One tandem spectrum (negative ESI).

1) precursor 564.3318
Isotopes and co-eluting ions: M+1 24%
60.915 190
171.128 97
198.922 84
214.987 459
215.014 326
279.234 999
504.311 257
Lipid: LPC 18:2 (C26H50NO7P, [M+HCOO]-). Eluted at 172 s.
Assigned peaks: 504.311 C25H47NO7P- (loss of C2H4O2) | 279.234 C18H31O2-

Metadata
Organism: Mus musculus
Mass spectrometer: Thermo Q Exactive HF-X Orbitrap
Strain: C57BL/6J
Material: liver
Genotype: p53 K316P mutant
Extract: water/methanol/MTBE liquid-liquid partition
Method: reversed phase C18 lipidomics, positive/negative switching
Run details: experimental factor(s): p53 K316P m/m
Study: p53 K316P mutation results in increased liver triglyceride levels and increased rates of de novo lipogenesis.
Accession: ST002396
